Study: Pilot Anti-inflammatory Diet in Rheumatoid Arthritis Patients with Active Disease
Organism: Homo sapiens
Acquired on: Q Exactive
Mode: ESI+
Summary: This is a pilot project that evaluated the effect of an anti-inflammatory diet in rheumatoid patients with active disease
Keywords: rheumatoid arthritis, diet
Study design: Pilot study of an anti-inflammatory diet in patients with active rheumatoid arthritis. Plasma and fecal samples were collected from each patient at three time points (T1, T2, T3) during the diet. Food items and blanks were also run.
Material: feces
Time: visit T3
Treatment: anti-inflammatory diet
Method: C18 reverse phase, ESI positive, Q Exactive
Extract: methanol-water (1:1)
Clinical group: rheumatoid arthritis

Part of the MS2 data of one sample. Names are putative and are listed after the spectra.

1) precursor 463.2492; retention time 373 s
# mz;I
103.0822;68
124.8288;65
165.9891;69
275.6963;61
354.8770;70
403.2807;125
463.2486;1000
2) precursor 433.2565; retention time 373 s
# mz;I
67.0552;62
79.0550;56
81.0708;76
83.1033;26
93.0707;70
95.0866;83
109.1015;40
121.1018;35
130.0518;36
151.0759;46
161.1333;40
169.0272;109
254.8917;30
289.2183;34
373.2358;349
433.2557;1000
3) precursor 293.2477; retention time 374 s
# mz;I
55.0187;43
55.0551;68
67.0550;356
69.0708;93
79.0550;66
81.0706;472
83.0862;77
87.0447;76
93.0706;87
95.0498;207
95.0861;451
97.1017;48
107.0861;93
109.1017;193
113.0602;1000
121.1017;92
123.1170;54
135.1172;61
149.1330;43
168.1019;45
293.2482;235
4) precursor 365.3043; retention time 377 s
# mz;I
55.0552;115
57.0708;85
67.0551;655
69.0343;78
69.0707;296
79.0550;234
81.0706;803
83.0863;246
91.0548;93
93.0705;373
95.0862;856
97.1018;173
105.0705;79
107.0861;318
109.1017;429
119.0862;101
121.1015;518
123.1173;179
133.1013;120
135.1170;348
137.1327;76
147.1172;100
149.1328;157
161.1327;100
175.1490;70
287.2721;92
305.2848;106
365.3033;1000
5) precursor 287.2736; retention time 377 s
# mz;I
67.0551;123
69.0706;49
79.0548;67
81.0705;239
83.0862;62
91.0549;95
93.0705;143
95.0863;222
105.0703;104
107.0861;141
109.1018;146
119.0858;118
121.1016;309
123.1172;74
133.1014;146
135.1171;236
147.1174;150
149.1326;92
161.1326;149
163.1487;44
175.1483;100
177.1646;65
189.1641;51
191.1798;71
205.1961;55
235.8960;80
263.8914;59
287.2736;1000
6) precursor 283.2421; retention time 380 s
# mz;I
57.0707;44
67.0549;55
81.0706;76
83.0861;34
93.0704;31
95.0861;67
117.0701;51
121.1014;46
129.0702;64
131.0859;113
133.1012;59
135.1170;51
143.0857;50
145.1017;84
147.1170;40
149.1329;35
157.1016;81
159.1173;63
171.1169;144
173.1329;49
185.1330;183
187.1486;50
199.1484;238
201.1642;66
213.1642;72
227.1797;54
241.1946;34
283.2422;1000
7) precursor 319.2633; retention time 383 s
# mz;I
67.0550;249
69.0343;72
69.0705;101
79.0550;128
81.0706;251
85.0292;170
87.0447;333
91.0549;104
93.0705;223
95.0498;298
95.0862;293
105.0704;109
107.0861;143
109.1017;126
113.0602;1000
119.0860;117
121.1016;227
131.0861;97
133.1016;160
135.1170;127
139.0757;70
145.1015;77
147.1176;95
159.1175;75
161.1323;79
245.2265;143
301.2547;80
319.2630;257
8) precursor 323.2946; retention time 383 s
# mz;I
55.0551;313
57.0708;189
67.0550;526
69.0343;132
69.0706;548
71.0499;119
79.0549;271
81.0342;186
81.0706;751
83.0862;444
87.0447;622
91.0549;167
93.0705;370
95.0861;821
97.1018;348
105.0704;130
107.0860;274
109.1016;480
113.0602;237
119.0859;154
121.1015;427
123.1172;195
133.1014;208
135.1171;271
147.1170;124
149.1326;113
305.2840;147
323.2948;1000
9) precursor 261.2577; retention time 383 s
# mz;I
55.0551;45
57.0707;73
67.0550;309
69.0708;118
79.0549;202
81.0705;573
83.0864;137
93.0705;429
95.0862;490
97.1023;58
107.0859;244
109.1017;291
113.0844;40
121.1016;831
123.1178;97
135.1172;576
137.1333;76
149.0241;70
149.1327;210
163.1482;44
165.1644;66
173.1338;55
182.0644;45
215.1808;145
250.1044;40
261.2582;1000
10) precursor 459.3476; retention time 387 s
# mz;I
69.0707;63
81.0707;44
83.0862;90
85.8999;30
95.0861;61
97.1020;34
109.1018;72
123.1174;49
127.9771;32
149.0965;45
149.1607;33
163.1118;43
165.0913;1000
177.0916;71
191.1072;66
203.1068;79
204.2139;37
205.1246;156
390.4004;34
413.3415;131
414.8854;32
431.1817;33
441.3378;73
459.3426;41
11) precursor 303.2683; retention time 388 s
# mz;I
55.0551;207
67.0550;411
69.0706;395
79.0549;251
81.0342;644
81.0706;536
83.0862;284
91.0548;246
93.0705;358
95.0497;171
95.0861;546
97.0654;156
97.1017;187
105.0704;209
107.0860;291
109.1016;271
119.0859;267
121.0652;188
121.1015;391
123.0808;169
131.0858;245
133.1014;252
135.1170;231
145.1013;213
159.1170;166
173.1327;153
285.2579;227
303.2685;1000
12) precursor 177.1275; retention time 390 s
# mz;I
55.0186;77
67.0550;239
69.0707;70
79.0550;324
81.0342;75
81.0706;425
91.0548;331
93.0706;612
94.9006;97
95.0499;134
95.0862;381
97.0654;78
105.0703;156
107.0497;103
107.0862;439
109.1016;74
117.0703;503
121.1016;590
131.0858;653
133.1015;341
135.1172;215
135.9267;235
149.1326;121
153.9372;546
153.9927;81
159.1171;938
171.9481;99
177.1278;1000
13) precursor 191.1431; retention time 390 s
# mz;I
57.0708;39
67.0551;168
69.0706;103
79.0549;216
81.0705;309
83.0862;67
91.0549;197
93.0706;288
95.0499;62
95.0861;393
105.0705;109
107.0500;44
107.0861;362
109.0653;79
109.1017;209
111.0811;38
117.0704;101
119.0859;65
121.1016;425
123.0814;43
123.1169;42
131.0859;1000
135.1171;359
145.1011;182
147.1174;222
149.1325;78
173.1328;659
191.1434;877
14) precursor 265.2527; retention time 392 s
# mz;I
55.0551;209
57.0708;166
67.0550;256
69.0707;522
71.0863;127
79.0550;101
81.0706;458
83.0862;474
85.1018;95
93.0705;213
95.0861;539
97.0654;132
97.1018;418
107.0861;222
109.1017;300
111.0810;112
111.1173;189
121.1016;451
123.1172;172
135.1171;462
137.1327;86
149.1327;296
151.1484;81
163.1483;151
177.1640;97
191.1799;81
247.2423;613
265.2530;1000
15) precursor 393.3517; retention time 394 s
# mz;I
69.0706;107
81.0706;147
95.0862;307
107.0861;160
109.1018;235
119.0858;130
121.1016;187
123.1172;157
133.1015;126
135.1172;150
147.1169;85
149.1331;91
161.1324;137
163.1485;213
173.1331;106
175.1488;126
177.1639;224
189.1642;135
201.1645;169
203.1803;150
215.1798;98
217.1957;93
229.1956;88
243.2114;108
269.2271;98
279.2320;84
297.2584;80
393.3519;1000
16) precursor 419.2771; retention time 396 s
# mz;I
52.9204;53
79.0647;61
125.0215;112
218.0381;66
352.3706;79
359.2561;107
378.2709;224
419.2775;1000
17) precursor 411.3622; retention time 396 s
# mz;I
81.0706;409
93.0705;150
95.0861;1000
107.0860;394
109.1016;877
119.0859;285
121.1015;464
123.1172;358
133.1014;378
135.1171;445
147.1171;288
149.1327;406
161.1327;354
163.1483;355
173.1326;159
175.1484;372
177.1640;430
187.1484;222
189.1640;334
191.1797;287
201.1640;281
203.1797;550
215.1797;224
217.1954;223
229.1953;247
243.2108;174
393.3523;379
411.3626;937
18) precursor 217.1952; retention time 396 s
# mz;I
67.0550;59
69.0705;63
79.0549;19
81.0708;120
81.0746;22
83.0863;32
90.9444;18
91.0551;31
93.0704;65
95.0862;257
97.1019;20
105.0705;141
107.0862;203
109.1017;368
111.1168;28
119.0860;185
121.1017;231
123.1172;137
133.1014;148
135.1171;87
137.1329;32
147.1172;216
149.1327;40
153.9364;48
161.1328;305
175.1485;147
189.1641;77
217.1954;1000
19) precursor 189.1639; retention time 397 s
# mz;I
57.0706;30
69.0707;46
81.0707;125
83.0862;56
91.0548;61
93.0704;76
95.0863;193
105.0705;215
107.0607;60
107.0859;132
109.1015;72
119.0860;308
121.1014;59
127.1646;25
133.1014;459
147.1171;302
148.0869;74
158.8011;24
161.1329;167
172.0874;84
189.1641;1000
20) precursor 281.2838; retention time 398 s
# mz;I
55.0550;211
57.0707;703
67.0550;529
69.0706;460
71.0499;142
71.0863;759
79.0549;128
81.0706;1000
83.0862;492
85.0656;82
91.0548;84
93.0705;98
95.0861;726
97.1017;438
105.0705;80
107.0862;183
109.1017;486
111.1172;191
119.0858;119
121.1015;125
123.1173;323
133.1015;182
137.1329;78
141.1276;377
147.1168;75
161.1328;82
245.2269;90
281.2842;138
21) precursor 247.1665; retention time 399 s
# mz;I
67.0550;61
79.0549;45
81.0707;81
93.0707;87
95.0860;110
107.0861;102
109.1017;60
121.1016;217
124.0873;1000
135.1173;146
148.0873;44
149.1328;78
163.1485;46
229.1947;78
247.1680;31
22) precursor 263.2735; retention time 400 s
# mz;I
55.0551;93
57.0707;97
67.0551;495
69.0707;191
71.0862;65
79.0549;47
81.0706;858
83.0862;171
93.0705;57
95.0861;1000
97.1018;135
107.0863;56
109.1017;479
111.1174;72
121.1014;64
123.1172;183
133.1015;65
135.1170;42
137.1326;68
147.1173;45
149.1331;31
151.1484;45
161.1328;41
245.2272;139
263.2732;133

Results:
1 (463.2492): Not annotated.
2 (433.2565): Likely formula C23H38O6 ([M+Na]+, ion C23H38NaO6+).
3 (293.2477): Ion formula C19H33O2+; adduct and structure open.
Ranked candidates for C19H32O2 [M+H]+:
1-hydroxynonadeca-2,5,10-trien-4-one, CCCCCCCCC=CCCCC=CC(=O)C=CCO, p=8%
something else, p=92%
4 (365.3043): Unknown.
5 (287.2736): Ion formula C21H35+; adduct and structure open.
6 (283.2421): Ion formula C21H31+; adduct and structure open.
7 (319.2633): Ion formula C21H35O2+; adduct and structure open.
8 (323.2946): Ion formula C21H39O2+; adduct and structure open. Class: Fatty Acyls.
9 (261.2577): Ion formula C19H33+; adduct and structure open.
10 (459.3476): Assigned ions: 413.3415 C28H45O2+, 165.0913 C10H13O2+, 83.0862 C6H11+. Ion formula C29H47O4+; adduct and structure open. Class: Prenol lipids.
11 (303.2683): Ion formula C21H35O+; adduct and structure open.
12 (177.1275): Ion formula C12H17O+; adduct and structure open.
13 (191.1431): Ion formula C13H19O+; adduct and structure open.
14 (265.2527): Ion formula C18H33O+; adduct and structure open. Class: Fatty Acyls.
15 (393.3517): Fragments: 177.1639 C13H21+, 109.1018 C8H13+, 95.0862 C7H11+. Ion formula C29H45+; adduct and structure open.
16 (419.2771): Unassigned.
17 (411.3622): Level 3: related to the [M+H-H2O]+ ion of 24(S)-hydroxycholesterol, CC(C)C(O)CCC(C)C1CCC2C3CC=C4CC(O)CCC4(C)C3CCC12C, with +C2H2 (+26.0157 Da). (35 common, 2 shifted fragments) That gives C29H47O+. Most simply C2H2 more (two carbons and a double bond), position undetermined. The link is tentative.
18 (217.1952): Ion formula C16H25+; adduct and structure open.
19 (189.1639): Main product ions: 147.1171 C11H15+, 133.1014 C10H13+, 119.0860 C9H11+. Ion formula C14H21+; adduct and structure open.
20 (281.2838): Level 3: related to FA 18:1, with +CH2 -O (-1.9793 Da). 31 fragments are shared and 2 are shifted. Ion C19H37O+, neutral C19H36O. Treat the relationship as a lead only.
21 (247.1665): Ion formula C12H19N6+; adduct and structure open.
22 (263.2735): Ion formula C19H35+; adduct and structure open.
